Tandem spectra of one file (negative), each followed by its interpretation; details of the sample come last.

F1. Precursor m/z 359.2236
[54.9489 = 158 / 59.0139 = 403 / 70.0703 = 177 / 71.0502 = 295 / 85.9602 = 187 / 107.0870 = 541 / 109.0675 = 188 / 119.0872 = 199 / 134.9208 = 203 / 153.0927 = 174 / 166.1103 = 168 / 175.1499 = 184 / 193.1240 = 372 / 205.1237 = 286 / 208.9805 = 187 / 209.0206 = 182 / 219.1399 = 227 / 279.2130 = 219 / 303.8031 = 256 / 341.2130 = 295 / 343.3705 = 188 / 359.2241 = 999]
Fragments: 193.1240 C12H17O2-, 107.0870 C8H11-, 71.0502 C4H7O-, 59.0139 C2H3O2-. Composition C22H31O4-; not identified further. Estimated probability 0.95. RT 480 s. Energy setting: 40.

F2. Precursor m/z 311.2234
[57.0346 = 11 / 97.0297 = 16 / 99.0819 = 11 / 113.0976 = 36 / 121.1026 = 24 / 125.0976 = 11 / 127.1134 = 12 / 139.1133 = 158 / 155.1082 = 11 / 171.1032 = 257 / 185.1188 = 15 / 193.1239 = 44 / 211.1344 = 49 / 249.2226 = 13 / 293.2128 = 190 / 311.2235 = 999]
Composition C18H31O4-; not identified further. Class: Fatty Acyls. Estimated probability 1.00. RT 488 s. Energy setting: 40.

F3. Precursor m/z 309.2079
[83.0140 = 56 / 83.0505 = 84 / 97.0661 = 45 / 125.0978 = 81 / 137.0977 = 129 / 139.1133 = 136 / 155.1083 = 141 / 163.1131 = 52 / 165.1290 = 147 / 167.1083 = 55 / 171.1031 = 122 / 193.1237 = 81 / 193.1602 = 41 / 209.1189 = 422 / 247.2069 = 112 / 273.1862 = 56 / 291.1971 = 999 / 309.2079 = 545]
Fragment formulas: 291.1971 C18H27O3-, 209.1189 C12H17O3-, 165.1290 C11H17O-, 155.1083 C9H15O2-. Composition C18H29O4-; not identified further. Class: Fatty Acyls. Estimated probability 1.00. RT 496 s. Energy setting: 40.

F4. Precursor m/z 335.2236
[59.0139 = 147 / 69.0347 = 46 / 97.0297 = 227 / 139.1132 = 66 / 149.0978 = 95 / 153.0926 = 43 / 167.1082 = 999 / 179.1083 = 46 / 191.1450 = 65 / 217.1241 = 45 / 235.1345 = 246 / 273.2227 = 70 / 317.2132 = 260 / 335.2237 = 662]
Fragments: 317.2132 C20H29O3-, 167.1082 C10H15O2-. Composition C20H31O4-; not identified further. Class: Fatty Acyls. Estimated probability 1.00. RT 500 s. Energy setting: 40.

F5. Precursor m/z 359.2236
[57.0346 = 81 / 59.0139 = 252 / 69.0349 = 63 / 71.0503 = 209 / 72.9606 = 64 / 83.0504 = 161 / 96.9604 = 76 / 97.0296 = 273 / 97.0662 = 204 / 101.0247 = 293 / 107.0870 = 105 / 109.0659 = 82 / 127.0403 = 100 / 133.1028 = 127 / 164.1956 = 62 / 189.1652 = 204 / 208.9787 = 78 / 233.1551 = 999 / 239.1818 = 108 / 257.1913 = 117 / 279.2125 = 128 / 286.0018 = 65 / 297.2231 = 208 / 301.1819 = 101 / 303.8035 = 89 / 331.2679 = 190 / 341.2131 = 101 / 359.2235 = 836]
Fragment formulas: 233.1551 C15H21O2-, 101.0247 C4H5O3-. Ion C22H31O4-, likely [M-H]- of C22H32O4; structure open. Estimated probability 0.97. RT 497 s. Energy setting: 40.

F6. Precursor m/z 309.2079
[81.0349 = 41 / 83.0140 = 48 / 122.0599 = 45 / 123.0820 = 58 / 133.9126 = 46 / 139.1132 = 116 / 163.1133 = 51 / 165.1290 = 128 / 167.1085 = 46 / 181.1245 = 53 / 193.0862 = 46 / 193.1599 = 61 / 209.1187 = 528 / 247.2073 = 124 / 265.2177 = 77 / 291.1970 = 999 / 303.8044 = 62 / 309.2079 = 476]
Main product ions: 291.1970 C18H27O3-, 247.2073 C17H27O-, 209.1187 C12H17O3-, 165.1290 C11H17O-. Composition C18H29O4-; not identified further. Class: Fatty Acyls. Estimated probability 1.00. RT 499 s. Energy setting: 40.

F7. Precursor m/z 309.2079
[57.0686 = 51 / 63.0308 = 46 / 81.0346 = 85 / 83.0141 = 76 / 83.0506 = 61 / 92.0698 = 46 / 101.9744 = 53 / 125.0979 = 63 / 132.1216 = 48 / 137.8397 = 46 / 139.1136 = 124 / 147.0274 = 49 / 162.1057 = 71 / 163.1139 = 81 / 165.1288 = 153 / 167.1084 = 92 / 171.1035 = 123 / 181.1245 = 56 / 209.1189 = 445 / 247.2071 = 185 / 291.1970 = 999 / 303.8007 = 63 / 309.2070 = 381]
Fragments: 291.1970 C18H27O3-, 247.2071 C17H27O-, 209.1189 C12H17O3-. Composition C18H29O4-; not identified further. Class: Fatty Acyls. Estimated probability 1.00. RT 487 s. Energy setting: 40.

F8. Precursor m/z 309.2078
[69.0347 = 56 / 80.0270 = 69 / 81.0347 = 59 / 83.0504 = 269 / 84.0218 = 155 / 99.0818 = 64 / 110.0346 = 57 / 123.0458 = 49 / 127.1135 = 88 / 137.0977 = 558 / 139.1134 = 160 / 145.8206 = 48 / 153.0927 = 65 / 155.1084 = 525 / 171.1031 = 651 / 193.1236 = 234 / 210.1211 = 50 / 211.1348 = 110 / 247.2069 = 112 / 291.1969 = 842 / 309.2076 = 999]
Main product ions: 291.1969 C18H27O3-, 193.1236 C12H17O2-, 171.1031 C9H15O3-, 155.1084 C9H15O2-, 137.0977 C9H13O-, 83.0504 C5H7O-. Composition C18H29O4-; not identified further. Estimated probability 1.00. RT 484 s. Energy setting: 40.

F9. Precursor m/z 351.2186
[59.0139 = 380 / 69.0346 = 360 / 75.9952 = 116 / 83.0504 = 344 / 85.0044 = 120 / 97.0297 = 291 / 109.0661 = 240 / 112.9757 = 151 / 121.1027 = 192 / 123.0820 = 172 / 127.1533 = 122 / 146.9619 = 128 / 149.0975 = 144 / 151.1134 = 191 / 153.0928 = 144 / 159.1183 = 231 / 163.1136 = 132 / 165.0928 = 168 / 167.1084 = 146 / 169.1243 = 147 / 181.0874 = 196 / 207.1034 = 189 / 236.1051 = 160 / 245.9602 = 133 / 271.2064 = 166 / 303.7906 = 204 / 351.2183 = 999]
Fragments: 159.1183 C12H15-, 109.0661 C7H9O-, 97.0297 C5H5O2-, 83.0504 C5H7O-, 69.0346 C4H5O-, 59.0139 C2H3O2-. Ion C20H31O5-, likely [M-H]- of C20H32O5; structure open. Estimated probability 0.99. RT 467 s. Energy setting: 40.

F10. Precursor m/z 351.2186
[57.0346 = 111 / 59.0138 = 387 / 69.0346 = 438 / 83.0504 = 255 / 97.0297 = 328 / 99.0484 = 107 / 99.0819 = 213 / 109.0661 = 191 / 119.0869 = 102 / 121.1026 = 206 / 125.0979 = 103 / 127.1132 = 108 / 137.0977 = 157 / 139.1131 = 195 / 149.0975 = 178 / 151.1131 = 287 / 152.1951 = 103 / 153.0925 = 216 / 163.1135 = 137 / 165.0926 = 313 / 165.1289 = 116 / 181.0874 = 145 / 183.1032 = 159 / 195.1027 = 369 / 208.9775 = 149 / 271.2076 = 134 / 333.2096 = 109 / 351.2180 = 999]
Peaks explained: 195.1027 C11H15O3-, 69.0346 C4H5O-, 59.0138 C2H3O2-. Ion C20H31O5-, likely [M-H]- of C20H32O5; structure open. Estimated probability 0.99. RT 471 s. Energy setting: 40.
Ranked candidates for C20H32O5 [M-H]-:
  0.16 levuglandin E2, CCCCCC(O)C=CC(C=O)C(CC=CCCCC(=O)O)C(C)=O
  0.05 12-acetyl-11-formyl-8-hydroxyheptadeca-5,9-dienoic acid, CCCCCC(C(C)=O)C(C=O)C=CC(O)CC=CCCCC(=O)O
  0.79 other

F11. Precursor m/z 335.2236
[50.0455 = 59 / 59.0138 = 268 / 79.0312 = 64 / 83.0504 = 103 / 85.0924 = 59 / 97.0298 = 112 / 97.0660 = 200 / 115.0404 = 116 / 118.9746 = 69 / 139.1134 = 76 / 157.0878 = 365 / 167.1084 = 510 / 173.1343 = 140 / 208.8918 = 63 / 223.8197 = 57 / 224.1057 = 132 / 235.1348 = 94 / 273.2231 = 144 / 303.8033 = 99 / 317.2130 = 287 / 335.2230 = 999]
Composition C20H31O4-; not identified further. Estimated probability 1.00. RT 493 s. Energy setting: 40.

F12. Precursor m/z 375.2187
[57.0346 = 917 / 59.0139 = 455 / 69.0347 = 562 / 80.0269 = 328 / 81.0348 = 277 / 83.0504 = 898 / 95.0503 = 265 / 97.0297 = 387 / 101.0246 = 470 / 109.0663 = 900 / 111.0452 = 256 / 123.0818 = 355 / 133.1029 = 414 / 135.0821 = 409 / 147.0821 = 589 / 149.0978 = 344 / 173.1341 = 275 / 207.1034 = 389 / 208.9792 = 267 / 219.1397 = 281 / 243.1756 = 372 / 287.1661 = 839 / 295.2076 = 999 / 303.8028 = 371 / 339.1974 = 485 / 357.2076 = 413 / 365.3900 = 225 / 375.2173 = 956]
Ion C22H31O5-, likely [M-H]- of C22H32O5; structure open. Estimated probability 0.99. RT 467 s. Energy setting: 40.

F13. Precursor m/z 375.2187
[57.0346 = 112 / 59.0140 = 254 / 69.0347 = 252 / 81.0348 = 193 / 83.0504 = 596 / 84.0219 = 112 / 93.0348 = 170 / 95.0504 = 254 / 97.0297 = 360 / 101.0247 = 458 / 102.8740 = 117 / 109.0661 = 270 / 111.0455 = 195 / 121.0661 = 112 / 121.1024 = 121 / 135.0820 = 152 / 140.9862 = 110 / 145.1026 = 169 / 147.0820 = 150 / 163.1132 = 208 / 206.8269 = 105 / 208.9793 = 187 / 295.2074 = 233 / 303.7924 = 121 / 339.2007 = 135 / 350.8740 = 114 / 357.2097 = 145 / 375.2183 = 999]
Assigned ions: 101.0247 C4H5O3-, 83.0504 C5H7O-. Ion C22H31O5-, likely [M-H]- of C22H32O5; structure open. Estimated probability 0.99. RT 470 s. Energy setting: 40.

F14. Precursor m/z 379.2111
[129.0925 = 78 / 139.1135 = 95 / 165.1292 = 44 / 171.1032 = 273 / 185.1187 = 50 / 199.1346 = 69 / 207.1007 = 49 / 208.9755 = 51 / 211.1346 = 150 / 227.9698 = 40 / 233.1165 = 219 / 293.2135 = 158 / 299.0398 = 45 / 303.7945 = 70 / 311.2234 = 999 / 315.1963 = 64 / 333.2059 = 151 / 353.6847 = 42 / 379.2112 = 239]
Composition C19H32NaO6-; not identified further. Another ion of the same compound would help confirm this. Estimated probability 0.98. RT 499 s. Energy setting: 40.

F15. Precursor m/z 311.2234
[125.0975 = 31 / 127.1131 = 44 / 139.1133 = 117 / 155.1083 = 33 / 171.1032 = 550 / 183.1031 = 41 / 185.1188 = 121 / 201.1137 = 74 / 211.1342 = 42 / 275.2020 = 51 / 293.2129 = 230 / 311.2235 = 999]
Composition C18H31O4-; not identified further. Estimated probability 1.00. RT 495 s. Energy setting: 40.

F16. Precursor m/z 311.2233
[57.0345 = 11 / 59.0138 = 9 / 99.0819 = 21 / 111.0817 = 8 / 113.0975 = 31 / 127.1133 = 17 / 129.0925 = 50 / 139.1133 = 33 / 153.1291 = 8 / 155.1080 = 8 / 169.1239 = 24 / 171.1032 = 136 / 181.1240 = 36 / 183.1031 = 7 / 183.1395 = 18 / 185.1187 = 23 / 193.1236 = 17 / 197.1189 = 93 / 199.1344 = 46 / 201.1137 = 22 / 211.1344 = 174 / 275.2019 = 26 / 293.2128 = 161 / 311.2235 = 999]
Assigned ions: 293.2128 C18H29O3-, 211.1344 C12H19O3-. Composition C18H31O4-; not identified further. Estimated probability 1.00. RT 498 s. Energy setting: 40.

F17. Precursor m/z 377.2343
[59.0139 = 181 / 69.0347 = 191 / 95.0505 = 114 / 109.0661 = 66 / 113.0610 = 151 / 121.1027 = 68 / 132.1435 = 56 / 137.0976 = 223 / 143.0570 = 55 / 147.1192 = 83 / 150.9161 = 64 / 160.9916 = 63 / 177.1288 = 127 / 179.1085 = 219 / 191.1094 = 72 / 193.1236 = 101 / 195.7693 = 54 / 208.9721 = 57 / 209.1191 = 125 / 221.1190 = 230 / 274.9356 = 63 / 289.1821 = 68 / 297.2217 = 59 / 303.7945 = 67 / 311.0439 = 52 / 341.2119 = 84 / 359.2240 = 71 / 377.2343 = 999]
Main product ions: 221.1190 C13H17O3-, 137.0976 C9H13O-. Ion C22H33O5-, likely [M-H]- of C22H34O5; structure open. Estimated probability 0.98. RT 477 s. Energy setting: 40.

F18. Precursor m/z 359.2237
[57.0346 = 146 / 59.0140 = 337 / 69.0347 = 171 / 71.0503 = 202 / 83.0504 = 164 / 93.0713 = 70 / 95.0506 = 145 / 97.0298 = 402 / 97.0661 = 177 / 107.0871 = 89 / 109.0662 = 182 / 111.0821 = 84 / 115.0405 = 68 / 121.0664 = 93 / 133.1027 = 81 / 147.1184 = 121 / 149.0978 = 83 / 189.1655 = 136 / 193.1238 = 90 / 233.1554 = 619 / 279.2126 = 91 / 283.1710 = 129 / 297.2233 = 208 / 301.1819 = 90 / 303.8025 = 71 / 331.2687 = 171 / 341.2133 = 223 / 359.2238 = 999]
Fragment formulas: 233.1554 C15H21O2-, 97.0298 C5H5O2-. Ion C22H31O4-, likely [M-H]- of C22H32O4; structure open. Estimated probability 0.97. RT 501 s. Energy setting: 40.

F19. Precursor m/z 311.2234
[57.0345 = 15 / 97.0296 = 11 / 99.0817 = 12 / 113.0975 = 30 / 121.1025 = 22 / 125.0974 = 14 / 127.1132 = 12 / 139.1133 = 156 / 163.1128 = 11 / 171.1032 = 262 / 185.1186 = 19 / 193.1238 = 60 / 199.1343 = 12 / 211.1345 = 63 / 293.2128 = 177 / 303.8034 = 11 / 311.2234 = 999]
Composition C18H31O4-; not identified further. Class: Fatty Acyls. Estimated probability 1.00. RT 481 s. Energy setting: 40.

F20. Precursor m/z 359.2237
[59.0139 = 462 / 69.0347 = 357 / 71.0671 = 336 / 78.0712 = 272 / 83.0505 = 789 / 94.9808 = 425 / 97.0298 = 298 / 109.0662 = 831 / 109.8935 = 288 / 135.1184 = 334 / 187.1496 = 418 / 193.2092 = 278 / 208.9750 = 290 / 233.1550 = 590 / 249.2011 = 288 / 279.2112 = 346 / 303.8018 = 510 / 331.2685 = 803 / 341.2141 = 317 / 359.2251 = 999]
Assigned ions: 233.1550 C15H21O2-, 109.0662 C7H9O-, 83.0505 C5H7O-. Composition C22H31O4-; not identified further. Estimated probability 0.93. RT 494 s. Energy setting: 40.

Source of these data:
Organism: Homo sapiens
Mass spectrometer: Thermo Q Exactive HF-X Orbitrap
Method: reversed phase C18, negative mode
Material: monocytes (cultured cells)
Treatment: untreated control
Sample: sample source: Cultured cells; chromatography: Reversed phase; ACQUITY UPLC BEH C18 (100 x 2.1mm,1.7um)
Dataset: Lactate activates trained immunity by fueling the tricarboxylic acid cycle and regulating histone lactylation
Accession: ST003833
